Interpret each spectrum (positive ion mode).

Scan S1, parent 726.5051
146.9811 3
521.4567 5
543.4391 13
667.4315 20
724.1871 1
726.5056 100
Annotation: [M+Na]+ of PC 30:1, C38H74NO8P. It comes off at 322 s.
Peaks: m/z 726.5056 precursor | m/z 667.4315 C35H65NaO8P+ | m/z 146.9811 C2H5NaO4P+

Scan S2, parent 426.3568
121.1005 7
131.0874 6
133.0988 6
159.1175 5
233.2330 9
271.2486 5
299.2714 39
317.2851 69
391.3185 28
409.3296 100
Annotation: Composition C25H48NO4+; not identified further. Likely class: Glycerolipids. It comes off at 211 s.
Peaks: m/z 409.3296 C25H45O4+ | m/z 391.3185 C25H43O3+ | m/z 317.2851 C22H37O+ | m/z 299.2714 C22H35+ | m/z 159.1175 C12H15+ | m/z 121.1005 C9H13+

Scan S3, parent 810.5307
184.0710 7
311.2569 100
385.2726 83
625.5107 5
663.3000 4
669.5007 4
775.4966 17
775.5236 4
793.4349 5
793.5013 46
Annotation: C44H77NO10P+; most likely C44H73O10P as [M+NH4]+. No structure assigned. Likely class: Glycerophospholipids. It comes off at 277 s.
Peaks: m/z 793.5013 C44H74O10P+ | m/z 669.5007 C42H70O4P+ | m/z 311.2569 C19H35O3+

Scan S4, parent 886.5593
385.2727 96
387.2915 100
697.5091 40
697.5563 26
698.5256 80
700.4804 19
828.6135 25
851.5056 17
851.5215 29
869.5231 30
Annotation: Composition C50H81NO10P+; not identified further. Likely class: Glycerophospholipids. It comes off at 305 s.
Peaks: m/z 851.5215 C50H76O9P+ | m/z 698.5256 C43H73NO4P+

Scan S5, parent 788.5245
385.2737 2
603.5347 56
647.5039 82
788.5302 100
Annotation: [M+H]+ of PE 40:8, C45H74NO8P (rule-based lipid annotation). It comes off at 358 s.
Peaks: m/z 788.5302 precursor | m/z 647.5039 C43H67O4+ | m/z 603.5347 C39H71O4+

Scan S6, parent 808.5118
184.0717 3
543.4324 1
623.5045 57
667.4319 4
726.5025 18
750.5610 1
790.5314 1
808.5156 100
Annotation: phosphatidylserine; PS 38:6; C44H74NO10P; [M+H]+. It comes off at 323 s.
Peaks: m/z 808.5156 precursor | m/z 726.5025 C40H73NO8P+ | m/z 667.4319 C37H64O8P+

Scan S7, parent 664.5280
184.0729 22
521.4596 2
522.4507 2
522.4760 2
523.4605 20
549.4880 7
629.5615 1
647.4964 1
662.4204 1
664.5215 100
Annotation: [M+H]+ of PC O-28:0, C36H74NO7P (rule-based lipid annotation). It comes off at 339 s.
Peaks: m/z 664.5215 precursor | m/z 549.4880 C35H65O4+ | m/z 521.4596 C33H61O4+ | m/z 184.0729 C5H15NO4P+

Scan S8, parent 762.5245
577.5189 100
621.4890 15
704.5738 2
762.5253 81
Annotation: C40H77NO10P+; most likely C40H76NO10P as [M+H]+. No structure assigned. Likely class: Glycerophospholipids. It comes off at 358 s.
Peaks: m/z 762.5253 precursor | m/z 577.5189 C37H69O4+

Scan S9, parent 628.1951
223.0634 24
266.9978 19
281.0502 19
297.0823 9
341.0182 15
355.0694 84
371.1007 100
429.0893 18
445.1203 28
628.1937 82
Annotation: Unknown. It comes off at 239 s.

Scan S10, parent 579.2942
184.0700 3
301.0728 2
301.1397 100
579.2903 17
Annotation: Composition C32H44NaO8+; not identified further. It comes off at 203 s.
Peaks: m/z 579.2903 precursor | m/z 301.1397 C16H22NaO4+

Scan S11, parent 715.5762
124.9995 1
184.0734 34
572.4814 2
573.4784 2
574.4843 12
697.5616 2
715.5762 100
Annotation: Lipid: SM 35:2;O2 (C40H79N2O6P, [M+H]+). It comes off at 340 s.
Peaks: m/z 715.5762 precursor | m/z 697.5616 C40H78N2O5P+ | m/z 572.4814 C33H67NO4P+ | m/z 184.0734 C5H15NO4P+

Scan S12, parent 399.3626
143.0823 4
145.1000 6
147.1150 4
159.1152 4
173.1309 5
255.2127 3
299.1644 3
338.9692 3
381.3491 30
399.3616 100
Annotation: Composition C28H47O+; not identified further. Likely class: Steroids and steroid derivatives. It comes off at 296 s.
Peaks: m/z 399.3616 precursor | m/z 381.3491 C28H45+ | m/z 145.1000 C11H13+
Candidates for C28H46O [M+H]+, with the chance of each: Dihydrotachysterol, CC1CCC(O)CC1=CC=C1CCCC2(C)C1CCC2C(C)C=CC(C)C(C)C, p=0.26 | 19-methyl-9,10-seco-5,7,10(19)-cholestatrien-3-ol, CC=C1CCC(O)CC1=CC=C1CCCC2(C)C1CCC2C(C)CCCC(C)C, p=0.10 | episterol, C=C(CCC(C)C1CCC2C3=CCC4CC(O)CCC4(C)C3CCC21C)C(C)C, p=0.09 | fecosterol, C=C(CCC(C)C1CCC2C3=C(CCC21C)C1(C)CCC(O)CC1CC3)C(C)C, p=0.07 | something else, p=0.48

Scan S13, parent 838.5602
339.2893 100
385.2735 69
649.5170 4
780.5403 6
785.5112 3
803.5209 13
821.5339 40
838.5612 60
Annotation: Tentative composition C46H81NO10P+. It comes off at 315 s.
Peaks: m/z 838.5612 precursor | m/z 821.5339 C46H78O10P+ | m/z 803.5209 C46H76O9P+ | m/z 339.2893 C21H39O3+

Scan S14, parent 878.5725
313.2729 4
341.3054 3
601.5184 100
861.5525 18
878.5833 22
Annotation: PI 36:3, C45H81O13P, [M+NH4]+; phosphatidylinositol by its class-specific fragments. It comes off at 350 s.
Peaks: m/z 878.5833 precursor | m/z 861.5525 C45H82O13P+ | m/z 601.5184 C39H69O4+

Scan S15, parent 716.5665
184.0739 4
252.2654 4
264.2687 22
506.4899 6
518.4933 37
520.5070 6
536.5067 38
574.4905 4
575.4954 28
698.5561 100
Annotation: C40H78NO9+; most likely C40H77NO9 as [M+H]+. No structure assigned. Likely class: Sphingolipids. It comes off at 357 s.
Peaks: m/z 698.5561 C40H76NO8+ | m/z 536.5067 C34H66NO3+ | m/z 520.5070 C34H66NO2+ | m/z 518.4933 C34H64NO2+ | m/z 506.4899 C33H64NO2+ | m/z 264.2687 C18H34N+

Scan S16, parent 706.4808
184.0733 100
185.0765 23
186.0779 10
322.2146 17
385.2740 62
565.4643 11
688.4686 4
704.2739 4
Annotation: Composition C40H69NO7P+; not identified further. Likely class: Glycerophospholipids. It comes off at 336 s.
Peaks: m/z 565.4643 C38H61O3+ | m/z 184.0733 C5H15NO4P+

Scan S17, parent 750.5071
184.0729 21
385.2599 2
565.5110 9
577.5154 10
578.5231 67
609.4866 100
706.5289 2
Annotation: Composition C42H73NO8P+; not identified further. Likely class: Glycerophospholipids. It comes off at 358 s.
Peaks: m/z 609.4866 C40H65O4+ | m/z 577.5154 C37H69O4+ | m/z 184.0729 C5H15NO4P+

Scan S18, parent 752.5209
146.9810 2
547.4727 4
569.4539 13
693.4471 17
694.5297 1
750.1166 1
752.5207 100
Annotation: C40H76NNaO8P+; most likely C40H76NO8P as [M+Na]+. No structure assigned. Likely class: Glycerophospholipids. It comes off at 329 s.
Peaks: m/z 752.5207 precursor | m/z 693.4471 C37H67NaO8P+ | m/z 146.9810 C2H5NaO4P+

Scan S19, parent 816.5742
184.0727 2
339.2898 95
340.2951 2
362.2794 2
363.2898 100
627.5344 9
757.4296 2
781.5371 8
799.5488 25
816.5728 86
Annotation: C44H83NO10P+; most likely C44H79O10P as [M+NH4]+. No structure assigned. Likely class: Glycerophospholipids. It comes off at 326 s.
Peaks: m/z 816.5728 precursor | m/z 799.5488 C44H80O10P+ | m/z 781.5371 C44H78O9P+ | m/z 627.5344 C41H71O4+ | m/z 363.2898 C23H39O3+ | m/z 339.2898 C21H39O3+

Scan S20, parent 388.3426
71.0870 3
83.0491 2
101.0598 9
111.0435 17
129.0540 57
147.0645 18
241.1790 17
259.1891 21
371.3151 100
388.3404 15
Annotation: Composition C22H46NO4+; not identified further. Likely class: Fatty Acyls. It comes off at 202 s.
Peaks: m/z 388.3404 precursor | m/z 371.3151 C22H43O4+ | m/z 259.1891 C14H27O4+ | m/z 147.0645 C6H11O4+ | m/z 129.0540 C6H9O3+ | m/z 111.0435 C6H7O2+ | m/z 101.0598 C5H9O2+

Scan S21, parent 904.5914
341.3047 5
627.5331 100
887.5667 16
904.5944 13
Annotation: C47H87NO13P+; most likely C47H83O13P as [M+NH4]+. No structure assigned. Likely class: Glycerophospholipids. It comes off at 359 s.
Peaks: m/z 904.5944 precursor | m/z 887.5667 C47H84O13P+ | m/z 627.5331 C41H71O4+ | m/z 341.3047 C21H41O3+

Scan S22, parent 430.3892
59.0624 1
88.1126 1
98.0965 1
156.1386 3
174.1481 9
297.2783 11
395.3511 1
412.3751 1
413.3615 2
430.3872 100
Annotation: Composition C25H52NO4+; not identified further. Likely class: Fatty Acyls. It comes off at 251 s.
Peaks: m/z 430.3872 precursor | m/z 413.3615 C25H49O4+ | m/z 395.3511 C25H47O3+ | m/z 297.2783 C19H37O2+ | m/z 174.1481 C9H20NO2+ | m/z 156.1386 C9H18NO+ | m/z 98.0965 C6H12N+ | m/z 88.1126 C5H14N+

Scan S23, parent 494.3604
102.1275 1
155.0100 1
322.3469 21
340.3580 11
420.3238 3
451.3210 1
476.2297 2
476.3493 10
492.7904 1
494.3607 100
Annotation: [M+H]+ of LPE O-20:1, C25H52NO6P. It comes off at 228 s.
Peaks: m/z 494.3607 precursor | m/z 476.3493 C25H51NO5P+ | m/z 451.3210 C23H48O6P+ | m/z 420.3238 C22H47NO4P+ | m/z 340.3580 C22H46NO+ | m/z 322.3469 C22H44N+ | m/z 102.1275 C6H16N+

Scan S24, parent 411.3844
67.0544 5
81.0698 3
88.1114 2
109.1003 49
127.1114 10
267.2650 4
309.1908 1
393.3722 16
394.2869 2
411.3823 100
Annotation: Composition C26H51O3+; not identified further. Likely class: Fatty Acyls. It comes off at 275 s.
Peaks: m/z 411.3823 precursor | m/z 393.3722 C26H49O2+ | m/z 127.1114 C8H15O+ | m/z 109.1003 C8H13+ | m/z 81.0698 C6H9+ | m/z 67.0544 C5H7+

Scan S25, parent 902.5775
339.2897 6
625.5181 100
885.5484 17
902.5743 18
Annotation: C47H85NO13P+; most likely C47H81O13P as [M+NH4]+. No structure assigned. Likely class: Glycerophospholipids. It comes off at 331 s.
Peaks: m/z 902.5743 precursor | m/z 885.5484 C47H82O13P+ | m/z 339.2897 C21H39O3+

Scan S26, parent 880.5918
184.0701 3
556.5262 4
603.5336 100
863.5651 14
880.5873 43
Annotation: Level 3: PI 36:2 | C45H83O13P | [M+NH4]+. It comes off at 359 s.
Peaks: m/z 880.5873 precursor | m/z 863.5651 C45H84O13P+ | m/z 603.5336 C39H71O4+ | m/z 556.5262 C34H70NO4+

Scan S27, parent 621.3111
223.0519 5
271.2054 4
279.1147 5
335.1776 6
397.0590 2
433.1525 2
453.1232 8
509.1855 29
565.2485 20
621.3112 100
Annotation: C33H51O7P2+; most likely C33H50O7P2 as [M+H]+. No structure assigned. Likely class: Benzene and substituted derivatives. It comes off at 291 s.
Peaks: m/z 621.3112 precursor | m/z 565.2485 C29H43O7P2+ | m/z 509.1855 C25H35O7P2+ | m/z 453.1232 C21H27O7P2+ | m/z 433.1525 C19H31O7P2+ | m/z 397.0590 C17H19O7P2+ | m/z 279.1147 C15H20O3P+ | m/z 271.2054 C19H27O+ | m/z 223.0519 C11H12O3P+
Candidates for C33H50O7P2 [M+H]+, with the chance of each: CC(C)(C)c1ccc(OP2OCC3(CO2)COP(=O)(Oc2ccc(C(C)(C)C)cc2C(C)(C)C)OC3)c(C(C)(C)C)c1, p=0.30 | CC(C)(C)c1ccc(OP2(=O)OCC3(CO2)COP(=O)(c2ccc(C(C)(C)C)cc2C(C)(C)C)OC3)c(C(C)(C)C)c1 (in silico), p=0.04 | something else, p=0.66

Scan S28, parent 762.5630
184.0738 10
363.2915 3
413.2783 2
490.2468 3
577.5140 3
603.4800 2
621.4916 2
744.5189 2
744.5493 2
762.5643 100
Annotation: C41H81NO9P+; most likely C41H80NO9P as [M+H]+. No structure assigned. Likely class: Glycerophospholipids. It comes off at 274 s.
Peaks: m/z 762.5643 precursor | m/z 744.5493 C41H79NO8P+ | m/z 413.2783 C22H39NO6+• | m/z 184.0738 C5H15NO4P+

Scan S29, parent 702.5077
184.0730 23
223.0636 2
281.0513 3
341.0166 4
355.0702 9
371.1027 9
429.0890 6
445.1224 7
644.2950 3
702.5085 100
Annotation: [M+H]+ of PC 30:2, C38H72NO8P (rule-based lipid annotation). Only the total of carbons and double bonds is known. It comes off at 290 s.
Peaks: m/z 702.5085 precursor | m/z 184.0730 C5H15NO4P+

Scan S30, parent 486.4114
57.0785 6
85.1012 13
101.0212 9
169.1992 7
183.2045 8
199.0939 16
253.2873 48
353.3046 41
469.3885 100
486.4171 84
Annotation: C28H56NO5+; most likely C28H52O5 as [M+NH4]+. No structure assigned. It comes off at 347 s.
Peaks: m/z 486.4171 precursor | m/z 469.3885 C28H53O5+ | m/z 353.3046 C22H41O3+ | m/z 253.2873 C18H37+ | m/z 85.1012 C6H13+

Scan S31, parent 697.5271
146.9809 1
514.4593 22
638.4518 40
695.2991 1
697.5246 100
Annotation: [M+Na]+ of SM 32:1;O2, C37H75N2O6P. It comes off at 304 s.
Peaks: m/z 697.5246 precursor | m/z 638.4518 C34H66NNaO6P+

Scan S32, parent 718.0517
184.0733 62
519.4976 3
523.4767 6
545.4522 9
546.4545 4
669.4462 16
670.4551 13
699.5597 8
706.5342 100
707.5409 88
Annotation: No confident match or formula. It comes off at 355 s.

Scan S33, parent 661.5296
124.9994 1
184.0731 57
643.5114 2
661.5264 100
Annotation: C36H74N2O6P+; most likely C36H73N2O6P as [M+H]+. No structure assigned. Likely class: Sphingolipids. It comes off at 281 s.
Peaks: m/z 661.5264 precursor | m/z 184.0731 C5H15NO4P+

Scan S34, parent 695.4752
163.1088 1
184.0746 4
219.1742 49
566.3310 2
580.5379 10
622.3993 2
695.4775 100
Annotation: Unknown. It comes off at 261 s.

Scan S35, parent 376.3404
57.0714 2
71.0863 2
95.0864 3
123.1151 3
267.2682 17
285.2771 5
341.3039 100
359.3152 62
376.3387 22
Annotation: C21H46NO4+; most likely C21H42O4 as [M+NH4]+. No structure assigned. Likely class: Glycerolipids. It comes off at 224 s.
Peaks: m/z 376.3387 precursor | m/z 359.3152 C21H43O4+ | m/z 341.3039 C21H41O3+ | m/z 285.2771 C18H37O2+ | m/z 267.2682 C18H35O+

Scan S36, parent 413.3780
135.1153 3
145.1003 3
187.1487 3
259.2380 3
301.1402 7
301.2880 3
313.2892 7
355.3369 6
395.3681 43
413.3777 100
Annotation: Composition C29H49O+; not identified further. Likely class: Steroids and steroid derivatives. It comes off at 324 s.
Peaks: m/z 413.3777 precursor | m/z 395.3681 C29H47+ | m/z 355.3369 C26H43+ | m/z 313.2892 C23H37+ | m/z 301.2880 C22H37+ | m/z 187.1487 C14H19+ | m/z 145.1003 C11H13+
Candidates for C29H48O [M+H]+, with the chance of each: CC(C)CCCC(C)C1CCC2C3=CC=C4C(C)(C)C(O)CCC4(C)C3CCC21C, p=0.23 | CC(=O)C1CCC2(C)C(=CCC3C2CCC2(C)C(C(C)CCCC(C)C)CCC32)C1, p=0.07 | CC(C)CCCC(C)C1CCC2C3=C(CCC21C)C1(C)C(C)CC(=O)C(C)C1CC3, p=0.04 | something else, p=0.66

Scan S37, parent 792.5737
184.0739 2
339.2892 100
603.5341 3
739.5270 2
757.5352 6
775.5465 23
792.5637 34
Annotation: C42H83NO10P+; most likely C42H79O10P as [M+NH4]+. No structure assigned. Likely class: Glycerophospholipids. It comes off at 348 s.
Peaks: m/z 775.5465 C42H80O10P+ | m/z 757.5352 C42H78O9P+ | m/z 339.2892 C21H39O3+

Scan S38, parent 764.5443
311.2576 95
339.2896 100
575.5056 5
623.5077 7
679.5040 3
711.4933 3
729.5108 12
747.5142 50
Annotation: Tentative composition C40H79NO10P+. It comes off at 312 s.
Peaks: m/z 747.5142 C40H76O10P+ | m/z 729.5108 C40H74O9P+ | m/z 575.5056 C37H67O4+ | m/z 339.2896 C21H39O3+ | m/z 311.2576 C19H35O3+

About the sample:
Sample origin: Homo sapiens
Study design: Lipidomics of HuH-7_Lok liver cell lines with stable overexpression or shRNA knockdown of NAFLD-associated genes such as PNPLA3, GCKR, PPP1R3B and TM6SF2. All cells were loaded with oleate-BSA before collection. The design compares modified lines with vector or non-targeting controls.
Sample metadata: genotype: PNPLA3 I148M variant overexpression; strain: HuH-7_Lok; medium: delipidated serum DMEM; dose: 200 µM oleate for 24 h; treatment: BSA-oleate; material: HuH-7_Lok liver cell line cells
Title: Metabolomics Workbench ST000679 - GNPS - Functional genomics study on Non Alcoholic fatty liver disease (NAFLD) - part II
Tags: Metabolomics Workbench, ST000679, MS analysis
